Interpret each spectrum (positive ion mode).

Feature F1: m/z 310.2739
(292.2635,100) "C19H34NO+ (loss of H2O)";(110.0604,12) "C6H8NO+";(264.2679,11) "C18H34N+ (loss of CH2O2)";(293.2666,8);(310.2747,6) "precursor";(109.1013,5) "C8H13+";(69.0706,5) "C5H9+";(81.0703,5) "C6H9+";(152.8189,5);(55.0550,5) "C4H7+"
(57.0708,4) "C4H9+";(98.9976,4);(76.9770,4);(55.0695,3);(292.2932,3)
-> Composition C19H36NO2+; not identified further. RT = 7.0 min

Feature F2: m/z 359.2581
(191.1066,100) "C12H15O2+";(151.0753,59) "C9H11O2+";(177.0909,31) "C11H13O2+";(205.1222,29) "C13H17O2+";(175.1117,22) "C12H15O+";(359.2572,19) "precursor";(189.1271,9) "C13H17O+";(95.0859,9) "C7H11+";(81.0705,8) "C6H9+";(135.0805,6) "C9H11O+"
(109.1014,5) "C8H13+";(217.1226,5) "C14H17O2+";(192.1100,5);(123.1170,5) "C9H15+";(313.2531,5) "C22H33O+ (loss of CH2O2)";(161.0963,5) "C11H13O+";(187.1114,4) "C13H15O+";(203.1066,4) "C13H15O2+";(173.0960,4);(83.0860,3)
(135.1166,3);(341.2478,3)
-> Composition C23H35O3+; not identified further. RT = 6.8 min

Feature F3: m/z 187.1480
(187.1480,100) "precursor";(145.1012,38) "C11H13+ (loss of C3H6)";(131.0856,28) "C10H11+ (loss of C4H8)";(159.1168,12) "C12H15+ (loss of C2H4)";(81.0705,6) "C6H9+";(105.0703,6) "C8H9+ (loss of C6H10)";(119.0857,6) "C9H11+ (loss of C5H8)";(93.0703,6) "C7H9+ (loss of C7H10)";(107.0859,6) "C8H11+ (loss of C6H8)";(133.1012,5) "C10H13+ (loss of C4H6)"
(91.0547,4) "C7H7+ (loss of C7H12)";(95.0857,3) "C7H11+ (loss of C7H8)";(146.1050,2);(79.0544,2) "C6H7+";(117.0698,2) "C9H9+ (loss of C5H10)";(67.0545,1)
-> Composition C14H19+; not identified further. RT = 6.7 min

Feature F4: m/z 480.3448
(104.1074,100) "C5H14NO+";(480.3450,82) "precursor";(86.0969,57) "C5H12N+";(184.0734,42) "C5H15NO4P+";(125.0001,32) "C2H6O4P+";(181.0261,29) "C5H10O5P+";(240.1000,10) "C8H19NO5P+";(60.0816,8) "C3H10N+";(91.9009,6);(382.2671,6)
(69.0709,5) "C5H9+";(52.9092,4)
-> Composition C24H51NO6P+; not identified further. RT = 6.4 min

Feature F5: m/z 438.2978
(266.2840,100) "C18H36N+";(284.2947,43) "C18H38NO+";(438.2975,20) "precursor";(420.2860,20);(84.0814,10) "C5H10N+";(267.2872,10);(155.0103,6) "C3H8O5P+";(364.2610,5) "C18H39NO4P+ (loss of C3H6O2)";(69.0705,4);(285.2973,4)
(97.1017,3) "C7H13+";(81.0703,3) "C6H9+"
-> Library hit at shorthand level: LPE O-16:1 | C21H44NO6P | [M+H]+. Double-bond position and branching are not determined. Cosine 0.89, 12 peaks. RT = 6.4 min

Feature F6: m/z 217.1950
(217.1950,100) "precursor";(121.1014,43) "C9H13+ (loss of C7H12)";(135.1168,38) "C10H15+ (loss of C6H10)";(161.1323,28) "C12H17+ (loss of C4H8)";(95.0860,27) "C7H11+";(147.1167,23) "C11H15+ (loss of C5H10)";(107.0860,22) "C8H11+";(109.1014,21) "C8H13+";(81.0705,14) "C6H9+";(93.0703,11) "C7H9+"
(123.1172,9) "C9H15+ (loss of C7H10)";(119.0858,8) "C9H11+ (loss of C7H14)";(67.0551,8) "C5H7+";(79.0547,8) "C6H7+";(149.1325,7) "C11H17+ (loss of C5H8)";(133.1011,7) "C10H13+ (loss of C6H12)";(83.0861,6) "C6H11+";(105.0703,6) "C8H9+";(175.1478,5) "C13H19+ (loss of C3H6)";(69.0707,5) "C5H9+"
(55.0548,4) "C4H7+";(199.1484,4)
-> Composition C16H25+; not identified further. RT = 6.7 min

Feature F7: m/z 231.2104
(231.2103,100) "precursor";(135.1167,77) "C10H15+ (loss of C7H12)";(121.1013,45) "C9H13+";(95.0860,35) "C7H11+";(149.1327,35) "C11H17+ (loss of C6H10)";(109.1013,26) "C8H13+";(161.1326,24) "C12H17+ (loss of C5H10)";(175.1482,24) "C13H19+ (loss of C4H8)";(81.0705,23) "C6H9+";(93.0704,22) "C7H9+"
(213.1638,18);(133.1014,18) "C10H13+ (loss of C7H14)";(107.0860,17) "C8H11+";(123.1172,16) "C9H15+";(187.1480,13) "C14H19+ (loss of C3H8)";(147.1167,13) "C11H15+ (loss of C6H12)";(83.0860,12) "C6H11+";(105.0703,9) "C8H9+";(137.1321,8) "C10H17+ (loss of C7H10)";(119.0858,8) "C9H11+"
(155.8040,6);(111.1164,5) "C8H15+"
-> Composition C17H27+; not identified further. RT = 6.7 min

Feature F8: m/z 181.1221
(121.1014,100) "C9H13+ (loss of C2H4O2)";(140.0683,24);(116.9721,22);(163.1115,20) "C11H15O+ (loss of H2O)";(93.0703,15) "C7H9+ (loss of C4H8O2)";(181.1222,11) "precursor";(135.1167,10) "C10H15+ (loss of CH2O2)";(119.0855,8) "C9H11+ (loss of C2H6O2)";(107.0860,8) "C8H11+ (loss of C3H6O2)";(145.1012,7) "C11H13+ (loss of 2 H2O)"
(139.9881,7);(81.0705,6) "C6H9+";(79.0549,5) "C6H7+";(67.0549,4) "C5H7+";(74.0973,4);(122.1049,4)
-> Composition C11H17O2+; not identified further. RT = 6.7 min

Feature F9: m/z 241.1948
(241.1949,100) "precursor";(185.1327,23) "C14H17+ (loss of C4H8)";(145.1010,13) "C11H13+ (loss of C7H12)";(199.1483,12) "C15H19+ (loss of C3H6)";(159.1168,9) "C12H15+ (loss of C6H10)";(93.0700,6) "C7H9+";(157.1012,6) "C12H13+ (loss of C6H12)";(105.0704,5) "C8H9+";(81.0707,5) "C6H9+";(147.1175,5) "C11H15+ (loss of C7H10)"
(171.1164,5) "C13H15+ (loss of C5H10)";(181.8810,5);(133.1011,4) "C10H13+";(67.0549,4) "C5H7+";(88.8647,4);(151.0301,4);(131.0851,4) "C10H11+"
-> Composition C18H25+; not identified further. RT = 6.7 min

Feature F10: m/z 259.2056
(259.2057,100) "precursor";(241.1951,80) "C18H25+ (loss of H2O)";(149.1326,16) "C11H17+";(107.0858,15) "C8H11+";(199.1483,14) "C15H19+ (loss of C3H8O)";(145.1010,13) "C11H13+";(95.0860,12) "C7H11+";(161.1328,10) "C12H17+ (loss of C6H10O)";(159.1170,10) "C12H15+";(215.1798,9) "C16H23+ (loss of C2H4O)"
(109.1012,9) "C8H13+";(93.0706,8) "C7H9+";(185.1331,8) "C14H17+ (loss of C4H10O)";(135.1162,8) "C10H15+";(163.1477,8) "C12H19+ (loss of C6H8O)";(131.0856,7) "C10H11+";(133.1009,7) "C10H13+";(121.1012,6) "C9H13+";(220.8669,5);(140.0676,5)
-> Composition C18H27O+; not identified further. RT = 6.7 min.
Structure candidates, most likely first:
- CC12CCC3C4=C(CCCC4)CCC3C1CCC2=O as [M+H]+: 0.13
- CC1(O)CCC2C3CCC4(C)C(=O)CCC4C3CCC21 as [M+H-H2O]+: 0.05
- not listed: 0.82

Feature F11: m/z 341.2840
(341.2840,100) "precursor";(323.2727,82) "C24H35+ (loss of H2O)";(95.0860,24) "C7H11+";(213.1638,19) "C16H21+";(135.1167,19) "C10H15+";(121.1017,18) "C9H13+";(159.1169,17) "C12H15+";(149.1327,17) "C11H17+";(81.0704,16) "C6H9+";(227.1802,16) "C17H23+"
(161.1324,15) "C12H17+";(147.1166,15) "C11H15+";(187.1485,13) "C14H19+";(173.1324,13) "C13H17+";(145.1014,12) "C11H13+";(119.0857,11) "C9H11+";(107.0858,11) "C8H11+";(109.1017,11) "C8H13+";(83.0862,10) "C6H11+";(105.0702,10) "C8H9+"
(324.2758,9);(67.0548,9) "C5H7+"
-> Composition C24H37O+; not identified further. RT = 6.6 min.
Structure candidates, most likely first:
- CC(CCC=O)C1CCC2C3CCC4CC(O)CCC4(C)C3=CCC12C as [M+H-H2O]+: 0.04
- CC(=O)CCCC1CCC2C3CC=C4CC(O)CCC4(C)C3CCC12C as [M+H-H2O]+: 0.03
- Lithocholic acid, CC(CCC(=O)O)C1CCC2C3CCC4CC(O)CCC4(C)C3CCC12C as [M+H-2H2O]+: 0.03
- not listed: 0.90

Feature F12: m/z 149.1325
(149.1325,100) "precursor";(93.0704,63) "C7H9+ (loss of C4H8)";(107.0858,50) "C8H11+ (loss of C3H6)";(81.0706,38) "C6H9+ (loss of C5H8)";(121.1014,35) "C9H13+ (loss of C2H4)";(79.0548,14) "C6H7+ (loss of C5H10)";(67.9355,13);(105.0701,13) "C8H9+ (loss of C3H8)";(121.0287,12);(67.0549,11) "C5H7+ (loss of C6H10)"
(126.9722,8);(91.0544,7) "C7H7+ (loss of C4H10)";(69.0707,7) "C5H9+ (loss of C6H8)";(140.9513,6);(144.9821,4);(83.0858,4) "C6H11+ (loss of C5H6)";(146.9727,3);(121.0396,3)
-> Composition C11H17+; not identified further. RT = 6.6 min

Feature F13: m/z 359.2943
(359.2943,100) "precursor";(135.1168,87) "C10H15+";(95.0860,72) "C7H11+";(149.1324,68) "C11H17+";(81.0704,64) "C6H9+";(121.1013,55) "C9H13+";(109.1015,44) "C8H13+";(107.0859,41) "C8H11+";(163.1480,35) "C12H19+";(195.1379,31) "C12H19O2+"
(93.0704,28) "C7H9+";(123.1170,19) "C9H15+";(67.0549,18) "C5H7+";(177.1274,16) "C12H17O+";(181.1221,16) "C11H17O2+";(177.1637,16) "C13H21+";(147.1167,15) "C11H15+";(249.1848,15) "C16H25O2+";(133.1012,14) "C10H13+";(83.0861,14) "C6H11+"
(161.1325,13) "C12H17+";(189.1640,13) "C14H21+"
-> Neutral formula C24H40O3 ([M+H-H2O]+); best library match Lithocholic acid, SMILES CC(CCC(=O)O)C1CCC2C3CCC4CC(O)CCC4(C)C3CCC12C. RT = 6.6 min

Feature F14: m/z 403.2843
(151.0753,100) "C9H11O2+";(191.1061,27) "C12H15O2+";(177.0909,14) "C11H13O2+";(205.1221,10) "C13H17O2+";(95.0859,10) "C7H11+";(189.1284,8) "C13H17O+";(175.1115,8) "C12H15O+";(385.2733,6) "C25H37O3+ (loss of H2O)";(76.9149,4);(55.9320,4)
-> Composition C25H39O4+; not identified further. RT = 6.5 min

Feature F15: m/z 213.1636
(213.1637,100) "precursor";(157.1015,24) "C12H13+ (loss of C4H8)";(149.9407,21);(171.1173,9) "C13H15+ (loss of C3H6)";(145.1010,9) "C11H13+ (loss of C5H8)";(109.1016,9) "C8H13+";(91.0548,8) "C7H7+";(115.0918,6);(88.0764,6)
-> Composition C16H21+; not identified further. RT = 6.7 min

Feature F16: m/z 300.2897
(104.1074,100) "C5H14NO+";(86.0970,17) "C5H12N+";(69.0705,15) "C5H9+";(300.2893,10) "precursor";(57.0706,6) "C4H9+";(95.0859,6) "C7H11+";(71.0862,4);(81.0708,3);(97.0659,3)
-> C18H38NO2+; most likely C18H37NO2 as [M+H]+. No structure assigned. RT = 6.8 min

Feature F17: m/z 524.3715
(184.0733,100) "C5H15NO4P+";(104.1074,79) "C5H14NO+";(86.0971,18) "C5H12N+";(524.3706,9) "precursor";(124.9998,5) "C2H6O4P+";(60.0816,4);(506.3585,3)
-> Level 3: LPC 18:0 | C26H54NO7P | [M+H]+. RT = 6.9 min

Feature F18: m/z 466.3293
(294.3154,100) "C20H40N+";(312.3257,46) "C20H42NO+";(466.3265,17) "precursor";(448.3170,17);(84.0814,10) "C5H10N+";(295.3189,10);(155.0106,9) "C3H8O5P+";(313.3292,8);(392.2928,5) "C20H43NO4P+ (loss of C3H6O2)";(165.8982,4)
-> C23H49NO6P+; most likely C23H48NO6P as [M+H]+. No structure assigned. RT = 7.0 min.
Structure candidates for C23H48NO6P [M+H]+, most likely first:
- CCCCCCCCC=CCCCCCCCCNCCOP(=O)(O)OCC(O)CO (in silico): 0.09
- not listed: 0.91

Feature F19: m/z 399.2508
(199.0729,100) "C6H16O5P+";(57.0706,82) "C4H9+ (piece *CCCC)";(101.0965,48) "C6H13O+ (piece *CCOCCCC)";(55.0550,41) "C4H7+";(83.0861,36) "C6H11+";(299.1620,30) "C12H28O6P+ (piece *OP(=O)(OCCOCCCC)OCCOCCCC)";(98.9845,22) "H4O4P+";(143.0105,12) "C2H8O5P+";(59.0500,12) "C3H7O+";(399.2497,7) "precursor"
(173.1320,7) "C13H17+";(95.0863,7) "C7H11+";(381.3144,7);(161.1325,6) "C12H17+";(149.1320,6) "C11H17+";(105.0701,5) "C8H9+";(159.1166,5) "C12H15+";(109.1015,5) "C8H13+";(81.0703,5) "C6H9+";(223.1511,4)
(80.8792,4);(145.1018,4) "C11H13+"
-> C18H39O7P, seen as [M+H]+; assigned to Tri(butoxyethyl)phosphate, CCCCOCCOP(=O)(OCCOCCCC)OCCOCCCC. Likely class: Organic phosphoric acids and derivatives. RT = 6.5 min.
Structure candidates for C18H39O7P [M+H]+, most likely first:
- Tri(butoxyethyl)phosphate, CCCCOCCOP(=O)(OCCOCCCC)OCCOCCCC: 0.95
- not listed: 0.05

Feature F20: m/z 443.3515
(425.3426,100) "C29H45O2+ (loss of H2O)";(95.0859,23) "C7H11+";(109.1014,21) "C8H13+";(149.0961,20) "C10H13O+";(145.1012,19) "C11H13+";(81.0705,18) "C6H9+";(255.2101,16) "C19H27+";(107.0858,15) "C8H11+";(159.1168,15) "C12H15+";(69.0705,13) "C5H9+"
(165.0908,13) "C10H13O2+";(121.1013,12) "C9H13+";(241.1949,12) "C18H25+";(199.1483,12) "C15H19+";(135.1170,11) "C10H15+";(443.3573,10) "precursor";(133.1017,10) "C10H13+";(147.1167,10) "C11H15+";(137.1322,9) "C10H17+";(119.0857,9) "C9H11+"
(157.1012,9) "C12H13+";(173.1326,9) "C13H17+"
-> Composition C29H47O3+; not identified further. Likely class: Steroids and steroid derivatives. RT = 6.5 min

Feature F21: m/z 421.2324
(421.2322,100) "precursor";(146.9818,45) "C2H5NaO4P+";(321.1435,30) "C12H27NaO6P+";(221.0549,14) "C6H15NaO5P+";(203.0446,9) "C6H13NaO4P+";(109.1013,3) "C8H13+";(141.0894,3) "C6H14NaO2+";(322.1476,2);(95.0858,2) "C7H11+";(91.8976,2)
(135.1179,2) "C10H15+";(173.1340,2)
-> C18H39NaO7P+; most likely C18H39O7P as [M+Na]+. No structure assigned. RT = 6.5 min.
Structure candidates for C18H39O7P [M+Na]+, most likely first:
- Tri(butoxyethyl)phosphate, CCCCOCCOP(=O)(OCCOCCCC)OCCOCCCC: 0.17
- not listed: 0.83

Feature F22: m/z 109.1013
(67.0549,100) "C5H7+ (loss of C3H6)";(109.1015,95) "precursor";(87.0046,70);(81.0705,32) "C6H9+ (loss of C2H4)";(96.0099,12);(55.0550,8) "C4H7+ (loss of C4H6)";(86.0070,8);(79.0548,5) "C6H7+ (loss of C2H6)";(67.9356,4);(107.0858,4)
(72.9377,3)
-> Composition C8H13+; not identified further. RT = 6.7 min

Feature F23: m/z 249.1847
(249.1846,100) "precursor";(135.1168,88) "C10H15+";(93.0703,42) "C7H9+";(107.0860,38) "C8H11+";(121.1014,32) "C9H13+";(95.0859,30) "C7H11+";(133.1013,27) "C10H13+";(81.0705,23) "C6H9+";(189.1639,17) "C14H21+ (loss of C2H4O2)";(109.1015,16) "C8H13+"
(119.0860,14) "C9H11+";(231.1754,13) "C16H23O+ (loss of H2O)";(213.1634,13) "C16H21+ (loss of 2 H2O)";(135.0802,12) "C9H11O+";(149.1332,11) "C11H17+";(157.1008,9);(149.0966,9) "C10H13O+";(153.0910,9) "C9H13O2+ (loss of C7H12)";(147.1163,8) "C11H15+";(79.0547,8) "C6H7+"
(85.0651,8) "C5H9O+";(91.0545,8) "C7H7+"
-> Composition C16H25O2+; not identified further. RT = 6.6 min

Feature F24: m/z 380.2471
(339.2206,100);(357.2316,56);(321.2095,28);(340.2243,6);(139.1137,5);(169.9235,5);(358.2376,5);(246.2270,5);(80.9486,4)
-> Unassigned. RT = 6.9 min

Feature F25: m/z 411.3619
(189.1272,100) "C13H17O+";(149.0961,97) "C10H13O+";(175.1117,95) "C12H15O+";(203.1431,30) "C14H19O+";(69.0705,20) "C5H9+";(95.0860,20) "C7H11+";(83.0860,16) "C6H11+";(84.0814,15);(97.1017,13) "C7H13+";(57.0707,13) "C4H9+"
(81.0706,12) "C6H9+";(159.1170,11) "C12H15+";(161.0953,11);(107.0861,10) "C8H11+";(187.1105,10);(149.1321,9) "C11H17+";(217.1582,9) "C15H21O+";(109.1014,8) "C8H13+";(130.1673,8);(145.9079,7)
(118.8531,6);(66.0474,6)
-> The ion is best explained as C29H47O+. RT = 6.3 min

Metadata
Sample origin: Rattus norvegicus
Acquired on: Q Exactive
This injection: extract: methanol-water methanol-water (1:1); time: time point 3; treatment: prebiotic diet (GOS and polydextrose); strain: Sprague Dawley; latitude and longitude as deposited: 42.06 N, 87.67 W; method: C18 reverse phase, positive mode, Q Exactive; material: feces; sleep: ad libitum
Study: ONR Primary - Stool and Plasma
Repository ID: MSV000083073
